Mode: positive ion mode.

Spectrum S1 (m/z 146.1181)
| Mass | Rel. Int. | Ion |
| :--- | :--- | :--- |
| 69.070 | 6 | C5H9+ loss of C2H7NO2 |
| 84.045 | 79 | C4H6NO+ loss of C3H10O |
| 84.081 | 69 | C5H10N+ loss of C2H6O2 |
| 86.097 | 100 | C5H12N+ loss of C2H4O2 |
| 87.044 | 17 | C4H7O2+ loss of C3H9N |
| 87.099 | 11 |  |
| 88.045 | 4 |  |
| 98.097 | 12 | C6H12N+ loss of CH4O2 |
| 99.100 | 4 |  |
| 102.055 | 5 | C4H8NO2+ loss of C3H8 |
| 113.031 | 5 |  |
| 128.106 | 5 |  |
| 130.086 | 3 |  |
| 146.118 | 10 | C7H16NO2+ precursor |
Annotation: Composition C7H16NO2+; not identified further. tR 0.3 min.

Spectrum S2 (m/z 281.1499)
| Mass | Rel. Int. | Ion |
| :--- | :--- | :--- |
| 70.068 | 4 |  |
| 84.083 | 6 |  |
| 91.055 | 13 | C7H7+ loss of C7H14N2O4 |
| 110.074 | 4 |  |
| 113.061 | 3 |  |
| 116.071 | 12 | C5H10NO2+ loss of C9H11NO2 |
| 118.065 | 4 |  |
| 119.049 | 23 | C8H7O+ loss of C6H14N2O3 |
| 120.082 | 3 |  |
| 123.078 | 4 |  |
| 129.105 | 3 |  |
| 134.099 | 3 |  |
| 136.077 | 100 | C8H10NO+ loss of C6H11NO3 |
| 137.079 | 11 |  |
| 143.071 | 4 |  |
| 165.055 | 4 | C9H9O3+ loss of C5H12N2O |
| 234.100 | 5 |  |
| 279.135 | 5 |  |
Annotation: [M+H]+ of C14H20N2O4. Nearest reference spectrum Tyrosyl-Valine, O=C(NC(C(=O)O)C(C)C)C(N)Cc1ccc(O)cc1; the fit is partial, so an isomer is as likely. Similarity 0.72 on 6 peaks. tR 0.8 min.

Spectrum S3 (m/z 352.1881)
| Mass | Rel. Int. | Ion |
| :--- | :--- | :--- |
| 70.067 | 5 |  |
| 84.044 | 7 | C4H6NO+ |
| 84.081 | 6 | C5H10N+ |
| 86.096 | 7 | C5H12N+ |
| 91.055 | 4 |  |
| 110.071 | 5 | C5H8N3+ |
| 116.070 | 4 | C5H10NO2+ |
| 120.081 | 28 | C8H10N+ |
| 129.103 | 8 | C6H13N2O+ |
| 130.086 | 9 | C6H12NO2+ |
| 136.077 | 100 | C8H10NO+ |
| 137.080 | 14 |  |
| 144.078 | 4 | C5H10N3O2+ |
| 147.113 | 5 | C6H15N2O2+ |
| 159.097 | 4 |  |
| 161.060 | 4 | C10H9O2+ loss of C7H17N3O3 |
| 162.092 | 4 | C10H12NO+ loss of C7H14N2O4 |
| 178.061 | 4 |  |
| 179.081 | 4 |  |
| 182.083 | 8 | C9H12NO3+ loss of C8H14N2O2 |
| 183.150 | 4 |  |
| 193.098 | 42 | C10H13N2O2+ loss of C7H13NO3 |
| 195.085 | 4 |  |
| 207.066 | 4 |  |
| 207.113 | 6 | C11H15N2O2+ loss of C6H11NO3 |
| 231.069 | 5 |  |
| 243.112 | 5 | C14H15N2O2+ loss of C3H11NO3 |
| 350.167 | 6 |  |
Annotation: C17H26N3O5+; most likely C17H25N3O5 as [M+H]+. No structure assigned. tR 2.8 min.
Ranked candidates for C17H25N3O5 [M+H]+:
- Gly-Tyr-Leu, CC(C)CC(NC(=O)C(Cc1ccc(O)cc1)NC(=O)CN)C(=O)O (0.07)
- Gly-Leu-Tyr, CC(C)CC(NC(=O)CN)C(=O)NC(Cc1ccc(O)cc1)C(=O)O (0.04)
- something else (0.89)

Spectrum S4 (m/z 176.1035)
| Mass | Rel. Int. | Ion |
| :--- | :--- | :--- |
| 68.049 | 6 | C4H6N+ loss of C2H8N2O3 |
| 70.066 | 100 | C4H8N+ loss of C2H6N2O3 |
| 71.069 | 7 |  |
| 83.060 | 3 |  |
| 84.045 | 14 |  |
| 84.080 | 19 |  |
| 86.059 | 6 | C4H8NO+ loss of C2H6N2O2 |
| 98.064 | 3 |  |
| 113.071 | 48 | C5H9N2O+ loss of CH5NO2 |
| 114.057 | 8 |  |
| 116.070 | 7 | C5H10NO2+ loss of CH4N2O |
| 116.989 | 3 |  |
| 128.107 | 4 |  |
| 149.017 | 4 |  |
| 159.079 | 11 |  |
| 167.028 | 3 |  |
| 176.107 | 3 |  |
Annotation: Tentative: Citrulline (C6H13N3O3, [M+H]+), NC(=O)NCCCC(N)C(=O)O, or a close isomer. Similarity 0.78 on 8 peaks. tR 0.3 min.

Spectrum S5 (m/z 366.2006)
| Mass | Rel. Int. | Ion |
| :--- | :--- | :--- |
| 70.066 | 5 | C4H8N+ |
| 84.081 | 9 | C5H10N+ |
| 86.096 | 8 | C5H12N+ |
| 101.072 | 5 | C4H9N2O+ |
| 110.071 | 14 | C5H8N3+ |
| 119.050 | 6 | C8H7O+ |
| 120.081 | 27 | C8H10N+ |
| 123.072 | 5 |  |
| 128.108 | 6 | C7H14NO+ |
| 129.099 | 5 |  |
| 130.087 | 6 | C6H12NO2+ |
| 136.076 | 100 | C8H10NO+ |
| 137.080 | 13 |  |
| 158.097 | 6 | C11H12N+ |
| 159.078 | 5 | C6H11N2O3+ |
| 162.091 | 5 | C10H12NO+ |
| 173.128 | 21 | C8H17N2O2+ loss of C10H11NO3 |
| 176.107 | 6 | C11H14NO+ loss of C7H14N2O4 |
| 185.109 | 6 | C12H13N2+ loss of C6H15NO5 |
| 187.103 | 8 |  |
| 195.090 | 5 |  |
| 201.124 | 5 | C9H17N2O3+ loss of C9H11NO2 |
| 207.116 | 19 | C16H15+ loss of C2H13N3O5 |
| 217.082 | 5 | C8H13N2O5+ loss of C10H15N |
| 217.140 | 5 |  |
| 221.130 | 10 | C12H17N2O2+ loss of C6H11NO3 |
| 244.098 | 5 |  |
| 364.226 | 6 |  |
Annotation: C18H28N3O5+; most likely C18H27N3O5 as [M+H]+. No structure assigned. tR 2.8 min.

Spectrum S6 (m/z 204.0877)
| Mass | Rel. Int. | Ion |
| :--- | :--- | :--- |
| 68.050 | 18 | C4H6N+ loss of C4H8O5 |
| 70.065 | 13 | C4H8N+ loss of C4H6O5 |
| 82.065 | 17 | C5H8N+ loss of C3H6O5 |
| 84.045 | 100 | C4H6NO+ loss of C4H8O4 |
| 84.082 | 14 | C5H10N+ loss of C3H4O5 |
| 94.066 | 38 | C6H8N+ loss of C2H6O5 |
| 96.045 | 15 | C5H6NO+ loss of C3H8O4 |
| 98.058 | 9 |  |
| 102.091 | 9 | C5H12NO+ loss of C3H2O4 |
| 107.075 | 10 |  |
| 112.076 | 36 | C6H10NO+ loss of C2H4O4 |
| 114.055 | 84 | C5H8NO2+ loss of C3H6O3 |
| 120.079 | 9 |  |
| 122.060 | 7 | C7H8NO+ loss of CH6O4 |
| 124.038 | 9 | C6H6NO2+ loss of C2H8O3 |
| 128.071 | 36 | C6H10NO2+ loss of C2H4O3 |
| 130.050 | 26 | C5H8NO3+ loss of C3H6O2 |
| 132.080 | 17 |  |
| 133.087 | 8 | C6H13O3+ loss of C2HNO2 |
| 136.076 | 8 |  |
| 140.069 | 25 |  |
| 142.051 | 36 | C6H8NO3+ loss of C2H6O2 |
| 144.082 | 8 |  |
| 158.094 | 15 |  |
| 160.079 | 8 |  |
| 168.066 | 17 | C8H10NO3+ loss of 2 H2O |
| 186.075 | 41 |  |
| 187.080 | 8 |  |
Annotation: C8H14NO5+; most likely C8H13NO5 as [M+H]+. No structure assigned. Class: Carboxylic acids and derivatives. tR 0.4 min.
Ranked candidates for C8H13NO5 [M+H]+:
- 1-(2,3-dihydroxypropyl)-5-oxopyrrolidine-2-carboxylic acid, O=C(O)C1CCC(=O)N1CC(O)CO (0.52)
- 3-hydroxy-2-(4-hydroxy-2-oxopyrrolidin-1-yl)butanoic acid, CC(O)C(C(=O)O)N1CC(O)CC1=O (0.04)
- O=C(O)CN1C(=O)CCC1C(O)CO (in silico) (0.03)
- something else (0.41)

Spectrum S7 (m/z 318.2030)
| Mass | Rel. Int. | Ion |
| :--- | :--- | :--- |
| 72.081 | 20 | C4H10N+ |
| 86.097 | 58 | C5H12N+ |
| 87.056 | 6 | C3H7N2O+ |
| 87.100 | 6 |  |
| 102.091 | 48 | C5H12NO+ |
| 105.033 | 10 | C7H5O+ |
| 108.044 | 5 | C6H6NO+ |
| 114.092 | 21 | C6H12NO+ |
| 116.070 | 8 | C5H10NO2+ |
| 120.079 | 10 |  |
| 123.117 | 15 | C9H15+ loss of C5H13N3O5 |
| 128.110 | 6 |  |
| 129.101 | 6 |  |
| 136.075 | 11 | C8H10NO+ loss of C6H18N2O4 |
| 143.118 | 7 | C7H15N2O+ loss of C7H13NO4 |
| 147.115 | 8 |  |
| 149.060 | 19 | C9H9O2+ loss of C5H19N3O3 |
| 150.063 | 9 |  |
| 159.114 | 100 | C7H15N2O2+ loss of C7H13NO3 |
| 160.113 | 8 | C11H14N+ loss of C3H14N2O5 |
| 173.129 | 43 | C8H17N2O2+ loss of C6H11NO3 |
| 195.093 | 8 |  |
| 199.181 | 6 | C11H23N2O+ loss of C3H5NO4 |
| 203.142 | 7 |  |
| 217.087 | 7 |  |
| 245.112 | 6 | C10H17N2O5+ loss of C4H11N |
| 302.124 | 6 |  |
| 316.132 | 5 |  |
Annotation: C14H28N3O5+; most likely C14H27N3O5 as [M+H]+. No structure assigned. Class: Carboxylic acids and derivatives. tR 2.5 min.
Ranked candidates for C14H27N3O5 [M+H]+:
- Ser-Val-Leu, CC(C)CC(NC(=O)C(NC(=O)C(N)CO)C(C)C)C(=O)O (0.13)
- Ser-Val-Ile, CCC(C)C(NC(=O)C(NC(=O)C(N)CO)C(C)C)C(=O)O (0.07)
- something else (0.80)

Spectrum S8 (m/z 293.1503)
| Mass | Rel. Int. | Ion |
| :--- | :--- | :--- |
| 91.053 | 7 | C7H7+ |
| 119.050 | 25 | C8H7O+ loss of C7H14N2O3 |
| 130.086 | 4 |  |
| 147.045 | 100 | C9H7O2+ loss of C6H14N2O2 |
| 148.047 | 8 |  |
| 167.082 | 16 | C8H11N2O2+ loss of C7H10O2 |
| 293.151 | 4 | C15H21N2O4+ precursor |
Annotation: C15H21N2O4+; most likely C15H20N2O4 as [M+H]+. No structure assigned. Class: Cinnamic acids and derivatives. tR 2.2 min.
Ranked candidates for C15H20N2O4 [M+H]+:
- NC(CCCCNC(=O)C=Cc1ccc(O)cc1)C(=O)O (in silico) (0.14)
- something else (0.86)

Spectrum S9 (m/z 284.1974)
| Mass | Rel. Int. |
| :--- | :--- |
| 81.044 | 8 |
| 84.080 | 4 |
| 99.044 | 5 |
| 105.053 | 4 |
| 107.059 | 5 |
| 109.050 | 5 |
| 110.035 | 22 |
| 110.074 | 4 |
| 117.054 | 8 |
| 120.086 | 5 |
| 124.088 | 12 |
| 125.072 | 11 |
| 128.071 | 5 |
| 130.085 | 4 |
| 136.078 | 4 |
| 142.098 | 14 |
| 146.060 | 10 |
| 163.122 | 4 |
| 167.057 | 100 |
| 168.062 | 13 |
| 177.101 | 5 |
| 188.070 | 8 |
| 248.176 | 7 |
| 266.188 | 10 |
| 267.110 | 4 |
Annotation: No annotation. tR 1.0 min.

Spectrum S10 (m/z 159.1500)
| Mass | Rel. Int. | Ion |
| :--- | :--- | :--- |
| 69.070 | 5 | C5H9+ loss of C3H10N2O |
| 84.081 | 10 | C5H10N+ loss of C3H9NO |
| 86.096 | 100 | C5H12N+ from *CCCCCN |
| 115.057 | 5 |  |
| 116.055 | 6 |  |
| 117.055 | 5 |  |
| 142.124 | 12 | C8H16NO+ loss of NH3 |
| 144.079 | 6 |  |
Annotation: C8H18N2O, seen as [M+H]+; assigned to C3:0 Cadaverine, CCC(=O)NCCCCCN. Class: Carboxylic acids and derivatives. tR 0.4 min.
Ranked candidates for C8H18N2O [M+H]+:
- C3:0 Cadaverine, CCC(=O)NCCCCCN (0.92)
- something else (0.08)

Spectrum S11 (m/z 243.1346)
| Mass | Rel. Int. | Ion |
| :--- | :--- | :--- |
| 79.055 | 5 | C6H7+ loss of C5H12N2O4 |
| 84.044 | 20 | C4H6NO+ loss of C7H13NO3 |
| 84.080 | 7 | C5H10N+ loss of C6H9NO4 |
| 86.096 | 18 | C5H12N+ loss of C6H7NO4 |
| 94.068 | 6 |  |
| 103.053 | 5 |  |
| 107.050 | 7 | C7H7O+ loss of C4H12N2O3 |
| 108.044 | 15 | C6H6NO+ loss of C5H13NO3 |
| 109.040 | 5 | C5H5N2O+ loss of C6H14O3 |
| 110.024 | 28 | C5H4NO2+ loss of C6H15NO2 |
| 110.062 | 5 |  |
| 111.058 | 5 |  |
| 113.111 | 7 |  |
| 117.055 | 8 | C5H9O3+ loss of C6H10N2O |
| 120.082 | 91 | C8H10N+ loss of C3H9NO4 |
| 121.086 | 7 |  |
| 122.062 | 7 |  |
| 123.045 | 9 | C7H7O2+ loss of C4H12N2O2 |
| 127.051 | 100 | C5H7N2O2+ loss of C6H12O2 |
| 129.101 | 8 |  |
| 141.099 | 6 |  |
| 152.075 | 5 |  |
| 164.081 | 7 |  |
| 166.087 | 10 | C9H12NO2+ loss of C2H7NO2 |
| 167.090 | 4 |  |
| 178.095 | 6 |  |
| 197.129 | 5 | C10H17N2O2+ loss of CH2O2 |
| 241.117 | 5 |  |
Annotation: Composition C11H19N2O4+; not identified further. Class: Carboxylic acids and derivatives. tR 0.6 min.

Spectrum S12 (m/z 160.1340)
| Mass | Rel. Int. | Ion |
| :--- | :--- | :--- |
| 60.081 | 6 | C3H10N+ loss of C5H8O2 |
| 69.071 | 5 | C5H9+ loss of C3H9NO2 |
| 70.065 | 21 | C4H8N+ loss of C4H10O2 |
| 83.049 | 20 | C5H7O+ loss of C3H11NO |
| 84.043 | 6 |  |
| 84.082 | 15 | C5H10N+ loss of C3H8O2 |
| 85.015 | 4 |  |
| 86.097 | 100 | C5H12N+ loss of C3H6O2 |
| 87.100 | 6 |  |
| 88.991 | 5 |  |
| 101.060 | 48 | C5H9O2+ loss of C3H9N |
| 103.024 | 9 |  |
| 113.007 | 5 |  |
| 114.090 | 8 | C6H12NO+ loss of C2H6O |
| 115.025 | 6 |  |
| 116.024 | 4 |  |
| 116.053 | 4 |  |
| 117.025 | 4 |  |
| 124.006 | 3 |  |
| 125.020 | 4 |  |
| 131.020 | 5 |  |
| 133.036 | 6 |  |
| 135.029 | 3 |  |
| 137.071 | 3 |  |
| 142.123 | 5 | C8H16NO+ loss of H2O |
| 160.134 | 96 | C8H18NO2+ precursor |
Annotation: Composition C8H18NO2+; not identified further. tR 0.3 min.

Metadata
Sample origin: Homo sapiens
Mass spectrometer: maXis
Preparation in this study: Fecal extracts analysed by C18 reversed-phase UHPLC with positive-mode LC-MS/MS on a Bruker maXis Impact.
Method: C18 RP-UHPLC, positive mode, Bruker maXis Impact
Time: baseline
Treatment: baseline before ketone supplementation
Material: feces
Project: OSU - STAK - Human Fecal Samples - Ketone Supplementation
Tags: fecal, ketone, human
Accession: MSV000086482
